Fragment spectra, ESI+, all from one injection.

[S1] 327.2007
{89.0597, 1000} (C4H9O2+ (*CCOCCO))|{133.0859, 518}|{263.9049, 112}|{177.1121, 93} (C8H17O4+ (*CCOCCOCCOCCO))|{304.9006, 66}|{283.1748, 59} (C12H27O7+)|{327.2029, 48} (C14H31O8+ (precursor))
-> C14H30O8, seen as [M+H]+; assigned to heptaethylene glycol, OCCOCCOCCOCCOCCOCCOCCO. Likely class: Organooxygen compounds. Confidence 0.97. Observed at 7 s.
Structure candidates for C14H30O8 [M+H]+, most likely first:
  heptaethylene glycol, OCCOCCOCCOCCOCCOCCOCCO, p=97%
  none of these, p=3%

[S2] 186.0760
{126.0549, 1000} (C6H8NO2+)|{84.0445, 352} (C4H6NO+)|{144.0655, 301} (C6H10NO3+)|{84.9598, 289}|{163.9403, 193}|{55.9348, 181}|{123.9453, 139}|{124.0393, 127} (C6H6NO2+)|
{98.0600, 124} (C5H8NO+)|{128.9507, 122}|{181.9509, 120}|{186.0760, 118} (C8H12NO4+ (precursor))|{105.9347, 108}|{140.1432, 107}|{146.9613, 96}|{90.9477, 95}|
{168.0654, 92} (C8H10NO3+)|{113.9637, 69}|{102.9702, 68}|{168.1381, 67}|{128.1068, 64}|{86.0965, 64} (C5H12N+)
-> Composition C8H12NO4+; not identified further. Confidence 1.00. Observed at 8 s.
Structure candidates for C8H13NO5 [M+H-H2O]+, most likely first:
  CC(=O)NC1C2OCC(O2)C(O)C1O, p=17%
  none of these, p=83%

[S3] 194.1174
{194.1175, 1000} (C11H16NO2+ (precursor))|{135.0440, 509} (C8H7O2+)|{98.0601, 176} (C5H8NO+)|{58.0656, 155} (C3H8N+)|{89.0598, 147}|{171.0382, 73}|{191.9413, 67}|{152.0707, 66} (C8H10NO2+)|
{153.0275, 57}|{98.0965, 46} (C6H12N+)|{133.0860, 39}|{84.9598, 38}|{184.9693, 36}|{176.1070, 28} (C11H14NO+)|{170.9731, 28}|{126.0552, 28} (C6H8NO2+)|
{148.1121, 27} (C10H14N+)|{168.9744, 27}|{107.0490, 26} (C7H7O+)|{70.0654, 24} (C4H8N+)|{136.1122, 22} (C9H14N+)|{121.0647, 21} (C8H9O+)
-> Composition C11H16NO2+; not identified further. Confidence 0.99. Observed at 8 s.
Structure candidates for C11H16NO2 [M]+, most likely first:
  C[N+](C)(C)CC(=O)c1ccc(O)cc1 (in silico), p=6%
  (4-carboxyphenyl)methyl-trimethylazanium, C[N+](C)(C)Cc1ccc(C(=O)O)cc1, p=4%
  none of these, p=90%

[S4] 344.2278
{89.0597, 1000} (C4H9O2+ (*CCOCCO))|{133.0859, 642}|{327.2011, 249} (C14H31O8+)|{177.1121, 155} (C8H17O4+ (*CCOCCOCCOCCO))|{232.9281, 64}
-> C14H30O8, seen as [M+NH4]+; assigned to heptaethylene glycol, OCCOCCOCCOCCOCCOCCOCCO. Likely class: Organooxygen compounds. Confidence 0.96. Observed at 13 s.
Structure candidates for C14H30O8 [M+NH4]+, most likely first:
  heptaethylene glycol, OCCOCCOCCOCCOCCOCCOCCO, p=96%
  none of these, p=4%

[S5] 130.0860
{84.0808, 1000} (C5H10N+)|{130.0863, 430} (C6H12NO2+ (precursor))|{84.0445, 285} (C4H6NO+)|{114.0913, 201}|{70.0654, 111} (C4H8N+)|{72.0810, 86} (C4H10N+)
-> Composition C6H12NO2+; not identified further. Likely class: Carboxylic acids and derivatives. Confidence 1.00. Observed at 15 s.

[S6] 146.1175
{146.1175, 1000} (C7H16NO2+ (precursor))|{87.0441, 712} (C4H7O2+)|{84.0809, 414} (C5H10N+)|{60.0812, 378} (C3H10N+)|{86.0965, 292} (C5H12N+)|{128.1069, 257} (C7H14NO+)|{101.0597, 167} (C5H9O2+)|{130.0862, 150} (C6H12NO2+)|
{55.0547, 52} (C4H7+)|{72.0447, 47} (C3H6NO+)
-> Composition C7H16NO2+; not identified further. Confidence 1.00. Observed at 15 s.

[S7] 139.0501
{139.0501, 1000} (C6H7N2O2+ (precursor))|{121.0396, 811} (C6H5N2O+)|{95.0603, 173} (C5H7N2+)|{93.0447, 106} (C5H5N2+)|{74.0966, 97}|{122.0431, 35}
-> [M+H]+ of Urocanic acid (C6H6N2O2); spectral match. O=C(O)C=Cc1c[nH]cn1. Observed at 15 s.

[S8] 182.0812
{136.0757, 1000} (C8H10NO+)|{165.0546, 381} (C9H9O3+)|{123.0440, 375} (C7H7O2+)|{119.0491, 232} (C8H7O+)|{147.0440, 198} (C9H7O2+)|{91.0542, 74} (C7H7+)|{137.0793, 52}
-> C9H11NO3, seen as [M+H]+. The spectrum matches Tyrosine, OC(=O)C(N)Cc1ccc(O)cc1 (MSI level 2). (Organic acids and derivatives > Carboxylic acids and derivatives). Observed at 16 s.

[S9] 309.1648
{225.1235, 1000} (C11H17N2O3+)|{128.0706, 873} (C6H10NO2+)|{84.0809, 799} (C5H10N+)|{273.1442, 406} (C12H21N2O5+)|{130.0863, 390} (C6H12NO2+ (*CCCCC(N)C(=O)O))|{309.1646, 341} (C12H25N2O7+ (precursor))|{291.1545, 247} (C12H23N2O6+)|{110.0600, 152} (C6H8NO+)|
{81.0336, 140} (C5H5O+)|{82.0652, 94} (C5H8N+)|{147.1127, 79} (C6H15N2O2+ (*NCCCCC(N)C(=O)O))|{96.0443, 77} (C5H6NO+)|{255.1336, 68} (C12H19N2O4+)|{226.1271, 53}|{111.0438, 41} (C6H7O2+)|{180.1021, 40} (C10H14NO2+)
-> Level 2: fructosyl-lysine | C12H24N2O7 | [M+H]+ | NC(CCCCNCC(=O)C(O)C(O)C(O)CO)C(=O)O. (Organic acids and derivatives / Carboxylic acids and derivatives). Observed at 16 s.

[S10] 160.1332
{160.1332, 1000} (C8H18NO2+ (precursor))|{101.0597, 477} (C5H9O2+)|{86.0965, 381} (C5H12N+)|{60.0812, 295} (C3H10N+)|{142.1227, 158} (C8H16NO+)|{133.0345, 112}|{55.0547, 91} (C4H7+)|{70.0654, 74} (C4H8N+)|
{83.0493, 63} (C5H7O+)|{84.0808, 62} (C5H10N+)|{86.0601, 52} (C4H8NO+)|{87.0997, 46}|{130.0862, 44} (C6H12NO2+)|{126.0913, 43} (C7H12NO+)|{151.0451, 37}|{143.1266, 31}|
{100.0757, 24} (C5H10NO+)|{103.0239, 24}|{144.1018, 21} (C7H14NO2+)|{72.0810, 20} (C4H10N+)
-> Composition C8H18NO2+; not identified further. Confidence 1.00. Observed at 16 s.

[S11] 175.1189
{70.0654, 1000} (C4H8N+)|{175.1190, 729} (C6H15N4O2+ (precursor))|{60.0560, 692}|{116.0706, 644} (C5H10NO2+ (*CCCC(N)C(=O)O))|{130.0974, 248} (C5H12N3O+)|{158.0924, 217} (C6H12N3O2+)|{112.0869, 92} (C5H10N3+)|{72.0810, 76} (C4H10N+)|
{157.1084, 48} (C6H13N4O+)
-> Neutral formula C6H14N4O2 ([M+H]+); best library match Arginine, SMILES N=C(N)NCCCC(N)C(=O)O. Class: Organic acids and derivatives > Carboxylic acids and derivatives. Observed at 17 s.

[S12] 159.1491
{86.0964, 1000} (C5H12N+ (*CCCCCN))|{142.1226, 472} (C8H16NO+)|{159.1491, 382} (C8H19N2O+ (precursor))|{86.0601, 131} (C4H8NO+ (*CNC(=O)CC))|{101.0596, 99}|{60.0812, 56} (C3H10N+)|{70.0654, 48}|{103.1229, 46} (C5H15N2+ (*NCCCCCN))
-> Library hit: C3:0 Cadaverine; C8H18N2O; [M+H]+; CCC(=O)NCCCCCN. Observed at 18 s.

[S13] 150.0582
{56.0499, 1000} (C3H6N+)|{104.0527, 945} (C4H10NS+)|{133.0316, 661} (C5H9O2S+)|{61.0110, 371} (C2H5S+)|{102.0548, 271} (C4H8NO2+)|{128.0191, 163}|{87.0262, 116} (C4H7S+)|{150.0583, 87} (C5H12NO2S+ (precursor))|
{74.0602, 80} (C3H8NO+)|{100.0242, 78}|{74.0238, 50} (C2H4NO2+)
-> C5H11NO2S, seen as [M+H]+. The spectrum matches Methionine, CSCCC(N)C(=O)O (MSI level 2). (Carboxylic acids and derivatives). Observed at 20 s.

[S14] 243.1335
{243.1336, 1000} (C11H19N2O4+ (precursor))|{225.1233, 425} (C11H17N2O3+)|{207.1126, 322} (C11H15N2O2+)|{195.1126, 288} (C10H15N2O2+)|{165.1021, 232} (C9H13N2O+)|{153.1021, 136} (C8H13N2O+)|{84.0808, 40} (C5H10N+)|{149.1072, 36} (C9H13N2+)|
{136.0993, 33}|{179.1177, 27} (C10H15N2O+)|{226.1269, 22}|{123.0913, 20} (C7H11N2+)|{135.0914, 19} (C8H11N2+)|{72.0809, 19} (C4H10N+)|{163.0864, 18} (C9H11N2O+)
-> Composition C11H19N2O4+; not identified further. Confidence 1.00. Observed at 20 s.

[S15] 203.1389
{100.0756, 1000} (C5H10NO+)|{86.0964, 285} (C5H12N+)|{203.1383, 267} (C9H19N2O3+ (precursor))|{116.0705, 156} (C5H10NO2+)|{126.0912, 133} (C7H12NO+)|{132.1018, 110} (C6H14NO2+)|{84.0808, 101} (C5H10N+)|{128.0705, 95} (C6H10NO2+)|
{70.0654, 75} (C4H8N+)|{186.1122, 71} (C9H16NO3+)|{129.1021, 66} (C6H13N2O+)|{114.0913, 64} (C6H12NO+)|{143.1178, 59} (C7H15N2O+)|{72.0810, 54} (C4H10N+)|{125.1072, 45} (C7H13N2+)|{60.0448, 45} (C2H6NO+)|
{157.1335, 44} (C8H17N2O+)|{130.0861, 43} (C6H12NO2+)
-> Composition C9H19N2O3+; not identified further. Confidence 0.99. Observed at 21 s.

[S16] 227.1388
{227.1389, 1000} (C11H19N2O3+ (precursor))|{123.0915, 207} (C7H11N2+)|{209.1283, 134} (C11H17N2O2+)|{149.1072, 83} (C9H13N2+)|{167.1178, 70} (C9H15N2O+)|{116.0704, 69} (C5H10NO2+)|{197.1281, 64} (C10H17N2O2+)|{112.0504, 57}|
{84.0444, 38} (C4H6NO+)|{191.1176, 29} (C11H15N2O+)|{70.0653, 29} (C4H8N+)|{135.0914, 26} (C8H11N2+)|{84.0807, 23} (C5H10N+)|{110.0712, 21}|{165.1021, 20} (C9H13N2O+)|{179.1177, 18} (C10H15N2O+)|
{87.0440, 14} (C4H7O2+)|{137.1072, 13} (C8H13N2+)|{204.0713, 12}|{72.0810, 12} (C4H10N+)|{181.0965, 11} (C9H13N2O2+)|{210.1316, 11}
-> Composition C11H19N2O3+; not identified further. Confidence 0.98. Observed at 21 s.

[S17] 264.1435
{200.1278, 1000} (C10H18NO3+)|{246.1332, 714} (C11H20NO5+)|{228.1228, 669} (C11H18NO4+)|{86.0964, 312} (C5H12N+)|{122.0711, 271}|{186.0581, 265}|{218.1386, 243} (C10H20NO4+)|{182.1174, 239} (C10H16NO2+)|
{131.0575, 137}|{132.1017, 102} (C6H14NO2+)|{228.0699, 80}|{144.0477, 66}|{246.0802, 59}|{164.1069, 58} (C10H14NO+)|{98.0963, 54} (C6H12N+)|{201.1313, 53}|
{210.1124, 52} (C11H16NO3+)|{87.0314, 49}|{247.1367, 43}
-> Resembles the [M+H]+ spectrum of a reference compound (CC(C)CC(NC(C=O)C(O)C(O)C(O)CO)C(=O)O, m/z 294.1547); the precursor differs by -CH2O. Likely C11H21NO6, observed as [M+H]+. Treat the relationship as a lead only. Observed at 22 s.

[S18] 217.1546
{84.0808, 1000} (C5H10N+)|{129.1021, 923} (C6H13N2O+)|{116.0705, 827} (C5H10NO2+)|{130.0862, 481} (C6H12NO2+)|{72.0810, 377} (C4H10N+)|{217.1547, 373} (C10H21N2O3+ (precursor))|{74.0602, 304} (C3H8NO+)|{147.1127, 301} (C6H15N2O2+)|
{70.0654, 222} (C4H8N+)|{86.0964, 222} (C5H12N+)|{154.1225, 138} (C9H16NO+)|{200.1279, 120} (C10H18NO3+)|{71.0494, 114} (C4H7O+)|{114.0913, 110}|{181.1333, 84} (C10H17N2O+)|{157.1336, 80}|
{200.0766, 78}|{112.0756, 77} (C6H10NO+)|{199.1438, 60} (C10H19N2O2+)|{98.0964, 49}|{117.0739, 42}|{199.1072, 42}
-> Formula C10H20N2O3, ion [M+H]+. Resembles Lys-C4:0 (CCCC(=O)NC(CCCCN)C(=O)O) but not peak for peak; possibly an isomer. Observed at 22 s.

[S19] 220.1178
{90.0549, 1000} (C3H8NO2+)|{74.0602, 453}|{202.1072, 316} (C9H16NO4+)|{220.1182, 272} (C9H18NO5+ (precursor))|{86.0965, 246} (C5H12N+)|{184.0967, 238} (C9H14NO3+)|{60.0448, 169}|{173.1283, 166}|
{116.0341, 149} (C4H6NO3+)|{132.1018, 140}|{124.0756, 129} (C7H10NO+)|{72.0810, 119}|{72.0446, 91} (C3H6NO+)|{118.0861, 91}|{98.0236, 90} (C4H4NO2+)|{103.0753, 75} (C5H11O2+)|
{142.0861, 74} (C7H12NO2+)|{85.0648, 73} (C5H9O+)|{56.0499, 55}|{69.0701, 44} (C5H9+)|{95.0490, 41} (C6H7O+)
-> C9H17NO5, [M+H]+: pantothenic acid or an isomer (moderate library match). CC(C)(CO)C(O)C(=O)NCCC(=O)O. (Organic oxygen compounds / Organooxygen compounds). Observed at 23 s.

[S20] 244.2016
{100.0755, 1000} (C5H10NO+)|{244.2016, 923} (C12H26N3O2+ (precursor))|{114.0912, 821} (C6H12NO+)|{208.0967, 459}|{226.1070, 183}|{112.0755, 175} (C6H10NO+)|{84.0808, 117} (C5H10N+)|{196.0966, 95}|
{158.0923, 94} (C6H12N3O2+)|{128.1068, 91} (C7H14NO+)|{116.0705, 84} (C5H10NO2+)|{72.0809, 81} (C4H10N+)|{70.0653, 79} (C4H8N+)|{97.0283, 76} (C5H5O2+)|{186.1122, 72}|{175.1188, 68}|
{228.1343, 64}|{227.1746, 62} (C12H23N2O2+)|{115.0864, 44} (C5H11N2O+)|{164.0705, 41}
-> Composition C12H26N3O2+; not identified further. Likely class: Carboxylic acids and derivatives. Confidence 1.00. Observed at 23 s.

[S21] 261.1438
{86.0964, 1000} (C5H12N+)|{132.1018, 354} (C6H14NO2+)|{244.1176, 255} (C11H18NO5+)|{84.0444, 210} (C4H6NO+)|{84.0808, 139}|{208.0968, 113}|{100.0756, 108}|{130.0498, 104} (C5H8NO3+)|
{207.1127, 98}|{261.1461, 87} (C11H21N2O5+ (precursor))|{198.1124, 83} (C10H16NO3+)|{226.1072, 73}|{112.0755, 68}|{148.0603, 68}|{243.1328, 58} (C11H19N2O4+)|{147.1126, 57}|
{197.1282, 55}|{129.1021, 53}|{130.0861, 48}|{143.1178, 46}|{69.0701, 41}
-> C11H20N2O5, [M+H]+: gamma-Glutamylleucine or an isomer (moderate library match). CC(C)CC(NC(=O)CCC(N)C(=O)O)C(=O)O. Belongs to Carboxylic acids and derivatives. Observed at 23 s.

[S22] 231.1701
{86.0965, 1000} (C5H12N+)|{100.0756, 470} (C5H10NO+)|{132.1018, 342} (C6H14NO2+)|{84.0809, 71} (C5H10N+)|{129.1021, 61} (C6H13N2O+)|{231.1701, 49} (C11H23N2O3+ (precursor))
-> Likely formula C11H22N2O3 ([M+H]+, ion C11H23N2O3+). Likely class: Carboxylic acids and derivatives. Confidence 0.97. Observed at 25 s.
Structure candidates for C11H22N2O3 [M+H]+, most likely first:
  2-(5-aminopentanoylamino)-4-methylpentanoic acid, CC(C)CC(NC(=O)CCCCN)C(=O)O, p=10%
  3-methyl-2-[4-(methylamino)butanoylamino]pentanoic acid, CCC(C)C(NC(=O)CCCNC)C(=O)O, p=6%
  4-methyl-2-[4-(methylamino)butanoylamino]pentanoic acid, CNCCCC(=O)NC(CC(C)C)C(=O)O, p=3%
  none of these, p=81%

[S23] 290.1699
{86.0965, 1000} (C5H12N+)|{173.1284, 699} (C8H17N2O2+)|{174.0386, 656}|{143.1179, 487} (C7H15N2O+)|{237.1596, 326}|{100.0756, 285} (C5H10NO+)|{131.0814, 272} (C5H11N2O2+)|{132.1018, 217} (C6H14NO2+)|
{159.0764, 191} (C6H11N2O3+)|{74.0602, 161} (C3H8NO+)|{72.0810, 151} (C4H10N+)|{201.1232, 131} (C9H17N2O3+)|{86.0601, 126} (C4H8NO+)|{157.1336, 114} (C8H17N2O+)|{84.0808, 111} (C5H10N+)|{113.0709, 108} (C5H9N2O+)|
{120.0655, 95} (C4H10NO3+)|{272.1601, 89} (C12H22N3O4+)|{171.1128, 86} (C8H15N2O2+)|{142.1227, 84} (C8H16NO+)|{87.0553, 84} (C3H7N2O+)|{128.1069, 75} (C7H14NO+)
-> Likely formula C12H23N3O5 ([M+H]+, ion C12H24N3O5+). Confidence 0.99. Observed at 26 s.

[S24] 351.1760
{231.1339, 1000} (C10H19N2O4+)|{86.0965, 811} (C5H12N+)|{132.1019, 774} (C6H14NO2+)|{267.1337, 708} (C13H19N2O4+)|{143.1179, 628} (C7H15N2O+)|{189.1233, 606} (C8H17N2O3+)|{185.1285, 514} (C9H17N2O2+)|{120.0808, 484} (C8H10N+)|
{86.0601, 312} (C4H8NO+)|{128.1070, 255} (C7H14NO+)|{72.0811, 243} (C4H10N+)|{221.1286, 223} (C12H17N2O2+)|{166.0863, 213} (C9H12NO2+)|{114.0913, 206} (C6H12NO+)|{85.0285, 176} (C4H5O2+)|{136.0618, 173}|
{84.0809, 164} (C5H10N+)|{72.0447, 155} (C3H6NO+)|{137.0458, 154}|{167.1179, 151} (C9H15N2O+)|{118.0862, 142} (C5H12NO2+)|{70.0654, 142} (C4H8N+)
-> Likely formula C14H26N2O8 ([M+H]+, ion C14H27N2O8+). Likely class: Carboxylic acids and derivatives. Confidence 0.96. Observed at 26 s.

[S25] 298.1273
{234.1125, 1000} (C13H16NO3+)|{262.1071, 995} (C14H16NO4+)|{280.1175, 872} (C14H18NO5+)|{120.0808, 513} (C8H10N+)|{216.1022, 211} (C13H14NO2+)|{132.0808, 209} (C9H10N+)|{91.0542, 201} (C7H7+)|{198.0913, 186} (C13H12NO+)|
{131.0577, 172}|{156.0808, 164} (C11H10N+)|{130.0651, 147} (C9H8N+)|{166.0863, 135} (C9H12NO2+)|{252.1227, 128} (C13H18NO4+)|{152.0568, 115}|{144.0808, 106} (C10H10N+)|{244.0966, 104} (C14H14NO3+)|
{136.0618, 102}|{263.1107, 82}|{235.1159, 82}|{281.1210, 74}|{87.0315, 74}|{174.0914, 67} (C11H12NO+)
-> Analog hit: a known compound | O=CC(NC(Cc1ccccc1)C(=O)O)C(O)C(O)C(O)CO | [M+H]+ | delta -30.0106 | -CH2O. So [M+H]+ of C14H19NO6. Treat the relationship as a lead only. Observed at 27 s.

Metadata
Organism: Homo sapiens
Mass spectrometer: Q Exactive
Study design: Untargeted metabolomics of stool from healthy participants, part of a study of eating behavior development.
Material: stool
Clinical group: healthy
Method: C18 RP-UHPLC, Q Exactive, positive mode
Extract: ethanol-water (9:1)
Dataset: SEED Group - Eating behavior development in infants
